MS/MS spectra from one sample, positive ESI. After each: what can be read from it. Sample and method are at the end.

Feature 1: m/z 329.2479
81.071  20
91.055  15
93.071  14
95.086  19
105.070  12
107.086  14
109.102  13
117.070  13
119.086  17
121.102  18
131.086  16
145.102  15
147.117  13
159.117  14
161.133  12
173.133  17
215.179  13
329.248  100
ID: Ion formula C22H33O2+; adduct and structure open. Class: Fatty Acyls. (p = 1.00). tR 10.4 min.
Fragment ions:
  329.248 = C22H33O2+ (precursor)
  215.179 = C16H23+
  173.133 = C13H17+
  161.133 = C12H17+
  159.117 = C12H15+
  147.117 = C11H15+
  145.102 = C11H13+
  131.086 = C10H11+
  121.102 = C9H13+
  119.086 = C9H11+
  117.070 = C9H9+
  109.102 = C8H13+
  107.086 = C8H11+
  105.070 = C8H9+
  95.086 = C7H11+
  93.071 = C7H9+
  91.055 = C7H7+
  81.071 = C6H9+

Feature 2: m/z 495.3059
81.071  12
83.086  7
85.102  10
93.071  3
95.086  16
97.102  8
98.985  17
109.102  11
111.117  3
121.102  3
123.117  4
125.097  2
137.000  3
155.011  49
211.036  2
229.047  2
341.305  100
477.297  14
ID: Ion formula C24H48O8P+; adduct and structure open. (p = 0.93). tR 10.4 min.
Fragment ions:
  477.297 = C24H46O7P+
  341.305 = C21H41O3+
  155.011 = C3H8O5P+
  123.117 = C9H15+
  109.102 = C8H13+
  98.985 = H4O4P+
  97.102 = C7H13+
  95.086 = C7H11+
  85.102 = C6H13+
  83.086 = C6H11+
  81.071 = C6H9+

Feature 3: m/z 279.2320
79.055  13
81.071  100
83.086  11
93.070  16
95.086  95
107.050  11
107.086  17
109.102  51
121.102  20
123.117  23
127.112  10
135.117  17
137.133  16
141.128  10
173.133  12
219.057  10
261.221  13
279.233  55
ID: Level 3: C18H30O2 | [M+H]+ | FA 18:3 or isomer. tR 10.4 min.
Fragment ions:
  279.233 = C18H31O2+ (precursor)
  261.221 = C18H29O+
  137.133 = C10H17+
  135.117 = C10H15+
  123.117 = C9H15+
  121.102 = C9H13+
  109.102 = C8H13+
  107.086 = C8H11+
  95.086 = C7H11+
  93.070 = C7H9+
  83.086 = C6H11+
  81.071 = C6H9+
  79.055 = C6H7+

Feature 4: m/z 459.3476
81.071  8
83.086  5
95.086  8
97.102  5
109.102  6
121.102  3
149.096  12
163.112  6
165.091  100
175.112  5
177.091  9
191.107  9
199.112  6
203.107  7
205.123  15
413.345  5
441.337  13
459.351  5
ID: Ion formula C29H47O4+; adduct and structure open. Class: Prenol lipids. (p = 1.00). tR 10.4 min.
Fragment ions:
  459.351 = C29H47O4+ (precursor)
  441.337 = C29H45O3+
  413.345 = C28H45O2+
  205.123 = C13H17O2+
  203.107 = C13H15O2+
  199.112 = C14H15O+
  191.107 = C12H15O2+
  177.091 = C11H13O2+
  175.112 = C12H15O+
  165.091 = C10H13O2+
  163.112 = C11H15O+
  149.096 = C10H13O+
  109.102 = C8H13+
  97.102 = C7H13+
  95.086 = C7H11+
  83.086 = C6H11+
  81.071 = C6H9+

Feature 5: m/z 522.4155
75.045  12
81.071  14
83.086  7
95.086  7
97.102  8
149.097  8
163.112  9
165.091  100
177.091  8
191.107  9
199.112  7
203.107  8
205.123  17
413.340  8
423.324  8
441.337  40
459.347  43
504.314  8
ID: Ion C31H56NO5+, likely [M+NH4]+ of C31H52O5; structure open. Class: Prenol lipids. (p = 0.90). tR 10.4 min.
Fragment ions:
  459.347 = C29H47O4+
  441.337 = C29H45O3+
  205.123 = C13H17O2+
  203.107 = C13H15O2+
  199.112 = C14H15O+
  191.107 = C12H15O2+
  177.091 = C11H13O2+
  165.091 = C10H13O2+
  163.112 = C11H15O+
  149.097 = C10H13O+
  97.102 = C7H13+
  95.086 = C7H11+
  83.086 = C6H11+
  81.071 = C6H9+
  75.045 = C3H7O2+

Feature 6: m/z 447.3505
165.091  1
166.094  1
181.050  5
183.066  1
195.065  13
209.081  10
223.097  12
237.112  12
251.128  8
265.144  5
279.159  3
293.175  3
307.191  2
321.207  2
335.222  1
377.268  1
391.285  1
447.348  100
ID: Ion formula C28H47O4+; adduct and structure open. (p = 0.93). tR 10.5 min.
Fragment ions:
  447.348 = C28H47O4+ (precursor)
  391.285 = C24H39O4+
  377.268 = C23H37O4+
  335.222 = C20H31O4+
  321.207 = C19H29O4+
  307.191 = C18H27O4+
  293.175 = C17H25O4+
  279.159 = C16H23O4+
  265.144 = C15H21O4+
  251.128 = C14H19O4+
  237.112 = C13H17O4+
  223.097 = C12H15O4+
  209.081 = C11H13O4+
  195.065 = C10H11O4+
  183.066 = C9H11O4+
  181.050 = C9H9O4+
  165.091 = C10H13O2+

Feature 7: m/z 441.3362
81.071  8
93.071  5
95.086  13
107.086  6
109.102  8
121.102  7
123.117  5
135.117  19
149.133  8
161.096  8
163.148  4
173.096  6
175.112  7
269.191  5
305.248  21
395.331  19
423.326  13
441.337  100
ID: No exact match. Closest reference: Cholest-4,6-Dien-3-One, CC(C)CCCC(C)C1CCC2C3C=CC4=CC(=O)CCC4(C)C3CCC12C ([M+H]+ 383.3308), shifted by +58.0055 (+C2H2O2). 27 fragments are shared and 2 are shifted. Likely C29H44O3, observed as [M+H]+. Treat the relationship as a lead only. May be an in-source fragment of scan 5. tR 10.5 min.
Fragment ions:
  441.337 = C29H45O3+ (precursor)
  423.326 = C29H43O2+
  305.248 = C20H33O2+
  175.112 = C12H15O+
  163.148 = C12H19+
  161.096 = C11H13O+
  149.133 = C11H17+
  135.117 = C10H15+
  123.117 = C9H15+
  121.102 = C9H13+
  109.102 = C8H13+
  107.086 = C8H11+
  95.086 = C7H11+
  93.071 = C7H9+
  81.071 = C6H9+

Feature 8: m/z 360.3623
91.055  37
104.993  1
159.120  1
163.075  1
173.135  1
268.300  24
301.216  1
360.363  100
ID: Cetalkonium, CCCCCCCCCCCCCCCC[N+](C)(C)Cc1ccccc1 or a close isomer (C25H46N, [M]+). Class: Benzene and substituted derivatives. (p = 0.96). tR 10.5 min.
Fragment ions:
  360.363 = C25H46N+ (precursor)
  268.300 = C18H38N+
  91.055 = C7H7+
Chance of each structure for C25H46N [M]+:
  Cetalkonium, CCCCCCCCCCCCCCCC[N+](C)(C)Cc1ccccc1: 0.96
  other: 0.04

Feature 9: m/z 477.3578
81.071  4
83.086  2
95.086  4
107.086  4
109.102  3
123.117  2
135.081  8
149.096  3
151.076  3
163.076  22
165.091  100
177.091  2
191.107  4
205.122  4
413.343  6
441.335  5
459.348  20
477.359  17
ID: Ion formula C29H49O5+; adduct and structure open. (p = 1.00). tR 10.6 min.
Fragment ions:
  477.359 = C29H49O5+ (precursor)
  459.348 = C29H47O4+
  413.343 = C28H45O2+
  165.091 = C10H13O2+
  163.076 = C10H11O2+
  135.081 = C9H11O+
  107.086 = C8H11+
  95.086 = C7H11+
  81.071 = C6H9+

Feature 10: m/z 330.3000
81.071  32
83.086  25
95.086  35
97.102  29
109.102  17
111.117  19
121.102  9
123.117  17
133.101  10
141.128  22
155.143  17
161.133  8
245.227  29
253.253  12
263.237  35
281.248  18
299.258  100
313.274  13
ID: Ion formula C19H40NO3+; adduct and structure open. (p = 0.98). tR 10.6 min.
Fragment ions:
  313.274 = C19H37O3+
  299.258 = C18H35O3+
  281.248 = C18H33O2+
  263.237 = C18H31O+
  253.253 = C17H33O+
  245.227 = C18H29+
  161.133 = C12H17+
  155.143 = C10H19O+
  141.128 = C9H17O+
  133.101 = C10H13+
  123.117 = C9H15+
  121.102 = C9H13+
  111.117 = C8H15+
  109.102 = C8H13+
  97.102 = C7H13+
  95.086 = C7H11+
  83.086 = C6H11+
  81.071 = C6H9+

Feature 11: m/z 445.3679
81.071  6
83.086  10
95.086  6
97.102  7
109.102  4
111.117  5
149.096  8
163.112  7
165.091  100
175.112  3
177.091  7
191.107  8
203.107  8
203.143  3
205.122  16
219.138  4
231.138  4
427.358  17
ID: Ion formula C29H49O3+; adduct and structure open. Class: Prenol lipids. (p = 1.00). tR 10.6 min.
Fragment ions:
  427.358 = C29H47O2+
  205.122 = C13H17O2+
  203.107 = C13H15O2+
  191.107 = C12H15O2+
  177.091 = C11H13O2+
  165.091 = C10H13O2+
  163.112 = C11H15O+
  149.096 = C10H13O+
  111.117 = C8H15+
  109.102 = C8H13+
  97.102 = C7H13+
  95.086 = C7H11+
  83.086 = C6H11+
  81.071 = C6H9+

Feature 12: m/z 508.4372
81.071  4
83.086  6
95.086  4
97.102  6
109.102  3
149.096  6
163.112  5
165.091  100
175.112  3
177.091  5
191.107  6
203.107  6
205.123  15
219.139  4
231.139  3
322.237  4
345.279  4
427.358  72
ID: Ion formula C31H58NO4+; adduct and structure open. Class: Prenol lipids. (p = 1.00). tR 10.6 min.
Fragment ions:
  427.358 = C29H47O2+
  322.237 = C19H32NO3+
  205.123 = C13H17O2+
  203.107 = C13H15O2+
  191.107 = C12H15O2+
  177.091 = C11H13O2+
  165.091 = C10H13O2+
  163.112 = C11H15O+
  149.096 = C10H13O+
  97.102 = C7H13+
  83.086 = C6H11+
  81.071 = C6H9+

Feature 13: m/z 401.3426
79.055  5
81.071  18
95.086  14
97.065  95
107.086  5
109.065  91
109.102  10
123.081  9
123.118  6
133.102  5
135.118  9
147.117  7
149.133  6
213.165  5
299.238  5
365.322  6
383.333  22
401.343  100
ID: Ion formula C27H45O2+; adduct and structure open. (p = 1.00). tR 10.6 min.
Fragment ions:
  401.343 = C27H45O2+ (precursor)
  383.333 = C27H43O+
  365.322 = C27H41+
  299.238 = C21H31O+
  213.165 = C16H21+
  149.133 = C11H17+
  147.117 = C11H15+
  135.118 = C10H15+
  133.102 = C10H13+
  123.118 = C9H15+
  123.081 = C8H11O+
  109.102 = C8H13+
  109.065 = C7H9O+
  107.086 = C8H11+
  97.065 = C6H9O+
  95.086 = C7H11+
  81.071 = C6H9+
  79.055 = C6H7+

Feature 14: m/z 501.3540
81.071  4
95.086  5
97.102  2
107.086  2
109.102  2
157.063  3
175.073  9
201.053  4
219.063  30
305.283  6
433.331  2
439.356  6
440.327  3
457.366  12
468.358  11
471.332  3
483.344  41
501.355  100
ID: Ion C29H50NaO5+, likely [M+Na]+ of C29H50O5; structure open. (p = 0.82). tR 10.7 min.
Fragment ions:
  501.355 = C29H50NaO5+ (precursor)
  483.344 = C29H48NaO4+
  457.366 = C28H50NaO3+
  439.356 = C28H48NaO2+
  305.283 = C19H38NaO+
  219.063 = C10H12NaO4+
  201.053 = C10H10NaO3+
  175.073 = C9H12NaO2+
  157.063 = C9H10NaO+
  109.102 = C8H13+
  107.086 = C8H11+
  97.102 = C7H13+
  95.086 = C7H11+
  81.071 = C6H9+
Chance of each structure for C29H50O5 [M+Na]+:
  CC1=C(C)C2(OO)OC(C)(CCCC(C)CCCC(C)CCCC(C)C)CCC23OC3(C)C1=O: 0.30
  CC1=C2CCC(C)(CCCC(C)CCCC(C)CCCC(C)C)OC2(OO)C2(C)OC2(C)C1=O: 0.16
  CCCCCCCCCCCCCCCCC1(C)CCC23OC2(C)C(=O)C(C)=C(C)C3(OO)O1: 0.05
  CC1=C(C)C2(OO)OC(C)(CCCC(C)CCCC(C)CCCC(C)CO)CCC2=C(C)C1=O (in silico): 0.03
  other: 0.46

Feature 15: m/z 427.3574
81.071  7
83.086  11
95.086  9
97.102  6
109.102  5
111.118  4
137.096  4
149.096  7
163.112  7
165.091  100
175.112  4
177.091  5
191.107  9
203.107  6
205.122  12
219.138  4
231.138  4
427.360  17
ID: Ion formula C29H47O2+; adduct and structure open. Class: Prenol lipids. (p = 1.00). tR 10.7 min.
Fragment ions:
  427.360 = C29H47O2+ (precursor)
  219.138 = C14H19O2+
  205.122 = C13H17O2+
  203.107 = C13H15O2+
  191.107 = C12H15O2+
  177.091 = C11H13O2+
  165.091 = C10H13O2+
  163.112 = C11H15O+
  149.096 = C10H13O+
  137.096 = C9H13O+
  109.102 = C8H13+
  97.102 = C7H13+
  95.086 = C7H11+
  83.086 = C6H11+
  81.071 = C6H9+

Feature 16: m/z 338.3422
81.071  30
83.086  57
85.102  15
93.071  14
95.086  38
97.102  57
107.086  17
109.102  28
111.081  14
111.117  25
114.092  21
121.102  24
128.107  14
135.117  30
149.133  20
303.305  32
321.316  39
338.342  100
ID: Ion formula C22H44NO+; adduct and structure open. Class: Fatty Acyls. (p = 1.00). tR 10.7 min.
Fragment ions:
  338.342 = C22H44NO+ (precursor)
  321.316 = C22H41O+
  303.305 = C22H39+
  149.133 = C11H17+
  135.117 = C10H15+
  128.107 = C7H14NO+
  121.102 = C9H13+
  114.092 = C6H12NO+
  111.117 = C8H15+
  111.081 = C7H11O+
  109.102 = C8H13+
  107.086 = C8H11+
  97.102 = C7H13+
  95.086 = C7H11+
  93.071 = C7H9+
  85.102 = C6H13+
  83.086 = C6H11+
  81.071 = C6H9+

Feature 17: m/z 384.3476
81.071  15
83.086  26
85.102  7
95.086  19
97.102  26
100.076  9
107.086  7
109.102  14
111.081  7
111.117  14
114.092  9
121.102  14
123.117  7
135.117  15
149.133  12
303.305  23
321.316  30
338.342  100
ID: Ion C23H46NO3+, likely [M+H]+ of C23H45NO3; structure open. (p = 0.98). tR 10.7 min.
Fragment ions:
  338.342 = C22H44NO+
  321.316 = C22H41O+
  303.305 = C22H39+
  149.133 = C11H17+
  135.117 = C10H15+
  123.117 = C9H15+
  121.102 = C9H13+
  114.092 = C6H12NO+
  111.117 = C8H15+
  111.081 = C7H11O+
  109.102 = C8H13+
  107.086 = C8H11+
  100.076 = C5H10NO+
  97.102 = C7H13+
  95.086 = C7H11+
  85.102 = C6H13+
  83.086 = C6H11+
  81.071 = C6H9+
Chance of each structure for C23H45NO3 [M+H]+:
  23-amino-23-oxotricosanoic acid, NC(=O)CCCCCCCCCCCCCCCCCCCCCC(=O)O: 0.14
  other: 0.86

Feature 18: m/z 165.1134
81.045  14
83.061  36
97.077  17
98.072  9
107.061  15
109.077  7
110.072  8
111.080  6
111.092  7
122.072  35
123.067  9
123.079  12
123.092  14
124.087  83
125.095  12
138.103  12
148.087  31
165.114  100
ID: Ion formula C8H13N4+; adduct and structure open. (p = 1.00). tR 10.7 min.
Fragment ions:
  165.114 = C8H13N4+ (precursor)
  148.087 = C8H10N3+
  138.103 = C7H12N3+
  124.087 = C6H10N3+
  123.092 = C7H11N2+
  123.079 = C6H9N3+•
  123.067 = C5H7N4+
  122.072 = C6H8N3+
  111.092 = C6H11N2+
  110.072 = C5H8N3+
  109.077 = C6H9N2+
  107.061 = C6H7N2+
  98.072 = C4H8N3+
  97.077 = C5H9N2+
  83.061 = C4H7N2+
  81.045 = C4H5N2+

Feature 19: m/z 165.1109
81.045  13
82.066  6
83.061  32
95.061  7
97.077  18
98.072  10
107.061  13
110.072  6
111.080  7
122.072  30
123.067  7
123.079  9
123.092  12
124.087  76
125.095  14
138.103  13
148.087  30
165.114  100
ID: Ion formula C8H13N4+; adduct and structure open. (p = 0.91). tR 10.8 min.
Fragment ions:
  165.114 = C8H13N4+ (precursor)
  148.087 = C8H10N3+
  138.103 = C7H12N3+
  124.087 = C6H10N3+
  123.092 = C7H11N2+
  123.079 = C6H9N3+•
  123.067 = C5H7N4+
  122.072 = C6H8N3+
  110.072 = C5H8N3+
  107.061 = C6H7N2+
  98.072 = C4H8N3+
  97.077 = C5H9N2+
  95.061 = C5H7N2+
  83.061 = C4H7N2+
  82.066 = C5H8N+
  81.045 = C4H5N2+

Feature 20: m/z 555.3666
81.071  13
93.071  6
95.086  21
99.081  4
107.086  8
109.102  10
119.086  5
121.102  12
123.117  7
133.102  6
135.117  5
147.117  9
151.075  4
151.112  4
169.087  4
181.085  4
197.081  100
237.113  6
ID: Ion formula C34H51O6+; adduct and structure open. (p = 0.94). tR 10.8 min.
Fragment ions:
  237.113 = C13H17O4+
  197.081 = C10H13O4+
  169.087 = C9H13O3+
  151.075 = C9H11O2+
  147.117 = C11H15+
  135.117 = C10H15+
  133.102 = C10H13+
  123.117 = C9H15+
  121.102 = C9H13+
  119.086 = C9H11+
  109.102 = C8H13+
  107.086 = C8H11+
  99.081 = C6H11O+
  95.086 = C7H11+
  93.071 = C7H9+
  81.071 = C6H9+

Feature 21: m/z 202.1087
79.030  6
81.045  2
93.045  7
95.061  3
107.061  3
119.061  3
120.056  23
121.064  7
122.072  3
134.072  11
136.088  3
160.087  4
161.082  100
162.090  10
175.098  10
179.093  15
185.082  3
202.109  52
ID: Ion formula C10H12N5+; adduct and structure open. (p = 0.99). tR 10.8 min.
Fragment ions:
  202.109 = C10H12N5+ (precursor)
  175.098 = C9H11N4+
  162.090 = C8H10N4+•
  161.082 = C8H9N4+
  134.072 = C7H8N3+
  120.056 = C6H6N3+
  93.045 = C5H5N2+
  79.030 = C4H3N2+

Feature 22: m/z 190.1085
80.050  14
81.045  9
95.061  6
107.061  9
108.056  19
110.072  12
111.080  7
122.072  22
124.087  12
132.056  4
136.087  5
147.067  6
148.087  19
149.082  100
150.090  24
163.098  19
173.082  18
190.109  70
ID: Ion formula C9H12N5+; adduct and structure open. (p = 0.99). tR 10.8 min.
Fragment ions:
  190.109 = C9H12N5+ (precursor)
  173.082 = C9H9N4+
  163.098 = C8H11N4+
  150.090 = C7H10N4+•
  149.082 = C7H9N4+
  148.087 = C8H10N3+
  147.067 = C7H7N4+
  136.087 = C7H10N3+
  132.056 = C7H6N3+
  124.087 = C6H10N3+
  122.072 = C6H8N3+
  110.072 = C5H8N3+
  108.056 = C5H6N3+
  107.061 = C6H7N2+
  95.061 = C5H7N2+
  81.045 = C4H5N2+
  80.050 = C5H6N+

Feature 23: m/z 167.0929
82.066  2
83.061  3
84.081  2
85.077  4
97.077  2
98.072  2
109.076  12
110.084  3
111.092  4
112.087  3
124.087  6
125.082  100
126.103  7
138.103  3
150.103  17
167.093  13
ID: Ion C7H11N4O+, likely [M+H]+ of C7H10N4O; structure open. Class: Organonitrogen compounds. (p = 0.93). tR 10.8 min.
Fragment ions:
  167.093 = C7H11N4O+ (precursor)
  125.082 = C5H9N4+
  124.087 = C6H10N3+
  111.092 = C6H11N2+
  109.076 = C6H9N2+
Chance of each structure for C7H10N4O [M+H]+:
  CC(=O)Nc1nc(C)nc(C)n1 (in silico): 0.06
  CC(=O)Nc1nnc(C)c(C)n1 (in silico): 0.05
  N-[6-(methylamino)pyrimidin-4-yl]acetamide, CNc1cc(NC(C)=O)ncn1: 0.04
  other: 0.85

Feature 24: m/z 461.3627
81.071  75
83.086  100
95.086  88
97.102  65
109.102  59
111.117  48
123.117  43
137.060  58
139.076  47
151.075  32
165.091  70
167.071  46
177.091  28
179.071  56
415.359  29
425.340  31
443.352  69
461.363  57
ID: Ion formula C29H49O4+; adduct and structure open. (p = 0.99). tR 10.9 min.
Fragment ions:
  461.363 = C29H49O4+ (precursor)
  443.352 = C29H47O3+
  415.359 = C28H47O2+
  179.071 = C10H11O3+
  177.091 = C11H13O2+
  167.071 = C9H11O3+
  165.091 = C10H13O2+
  151.075 = C9H11O2+
  139.076 = C8H11O2+
  137.060 = C8H9O2+
  123.117 = C9H15+
  111.117 = C8H15+
  109.102 = C8H13+
  97.102 = C7H13+
  95.086 = C7H11+
  83.086 = C6H11+
  81.071 = C6H9+

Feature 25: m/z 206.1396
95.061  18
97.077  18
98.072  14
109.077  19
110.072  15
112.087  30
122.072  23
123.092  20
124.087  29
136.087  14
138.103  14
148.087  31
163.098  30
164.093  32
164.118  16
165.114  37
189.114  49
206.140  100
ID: Ion formula C10H16N5+; adduct and structure open. (p = 0.97). tR 10.9 min.
Fragment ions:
  206.140 = C10H16N5+ (precursor)
  189.114 = C10H13N4+
  165.114 = C8H13N4+
  164.118 = C9H14N3+
  164.093 = C7H10N5+
  163.098 = C8H11N4+
  148.087 = C8H10N3+
  138.103 = C7H12N3+
  136.087 = C7H10N3+
  124.087 = C6H10N3+
  123.092 = C7H11N2+
  122.072 = C6H8N3+
  112.087 = C5H10N3+
  110.072 = C5H8N3+
  109.077 = C6H9N2+
  98.072 = C4H8N3+
  97.077 = C5H9N2+
  95.061 = C5H7N2+

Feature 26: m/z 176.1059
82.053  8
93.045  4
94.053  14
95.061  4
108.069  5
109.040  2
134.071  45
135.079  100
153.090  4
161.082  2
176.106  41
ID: Unknown. tR 11.0 min.

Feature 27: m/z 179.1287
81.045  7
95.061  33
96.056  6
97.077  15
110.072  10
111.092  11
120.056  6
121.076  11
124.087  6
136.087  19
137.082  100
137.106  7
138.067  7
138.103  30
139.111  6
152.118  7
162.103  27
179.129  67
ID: Ion formula C9H15N4+; adduct and structure open. (p = 0.99). tR 11.0 min.
Fragment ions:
  179.129 = C9H15N4+ (precursor)
  162.103 = C9H12N3+
  152.118 = C8H14N3+
  138.103 = C7H12N3+
  137.082 = C6H9N4+
  136.087 = C7H10N3+
  124.087 = C6H10N3+
  121.076 = C7H9N2+
  120.056 = C6H6N3+
  111.092 = C6H11N2+
  110.072 = C5H8N3+
  97.077 = C5H9N2+
  96.056 = C4H6N3+
  95.061 = C5H7N2+
  81.045 = C4H5N2+

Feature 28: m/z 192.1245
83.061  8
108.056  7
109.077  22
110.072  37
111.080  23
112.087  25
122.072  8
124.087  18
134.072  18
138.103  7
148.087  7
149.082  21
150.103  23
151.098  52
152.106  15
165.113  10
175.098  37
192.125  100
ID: Ion formula C9H14N5+; adduct and structure open. (p = 0.96). tR 11.0 min.
Fragment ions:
  192.125 = C9H14N5+ (precursor)
  175.098 = C9H11N4+
  165.113 = C8H13N4+
  152.106 = C7H12N4+•
  151.098 = C7H11N4+
  150.103 = C8H12N3+
  149.082 = C7H9N4+
  148.087 = C8H10N3+
  138.103 = C7H12N3+
  134.072 = C7H8N3+
  124.087 = C6H10N3+
  122.072 = C6H8N3+
  112.087 = C5H10N3+
  110.072 = C5H8N3+
  109.077 = C6H9N2+
  108.056 = C5H6N3+
  83.061 = C4H7N2+

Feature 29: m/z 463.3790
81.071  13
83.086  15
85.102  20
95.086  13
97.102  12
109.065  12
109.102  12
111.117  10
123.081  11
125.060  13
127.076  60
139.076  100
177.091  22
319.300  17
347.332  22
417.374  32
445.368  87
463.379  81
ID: Ion formula C29H51O4+; adduct and structure open. (p = 0.99). tR 11.0 min.
Fragment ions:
  463.379 = C29H51O4+ (precursor)
  445.368 = C29H49O3+
  417.374 = C28H49O2+
  347.332 = C24H43O+
  319.300 = C22H39O+
  177.091 = C11H13O2+
  139.076 = C8H11O2+
  127.076 = C7H11O2+
  125.060 = C7H9O2+
  123.081 = C8H11O+
  111.117 = C8H15+
  109.102 = C8H13+
  109.065 = C7H9O+
  97.102 = C7H13+
  95.086 = C7H11+
  85.102 = C6H13+
  83.086 = C6H11+
  81.071 = C6H9+

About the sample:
Sample origin: Mus musculus
Instrument: Q Exactive
Study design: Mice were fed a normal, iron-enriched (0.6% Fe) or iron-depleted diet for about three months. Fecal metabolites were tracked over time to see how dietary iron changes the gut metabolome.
Treatment: iron-enriched diet (0.6% Fe)
Time: day 75
Material: feces
Extract: methanol-water (4:1)
Health: healthy
Method: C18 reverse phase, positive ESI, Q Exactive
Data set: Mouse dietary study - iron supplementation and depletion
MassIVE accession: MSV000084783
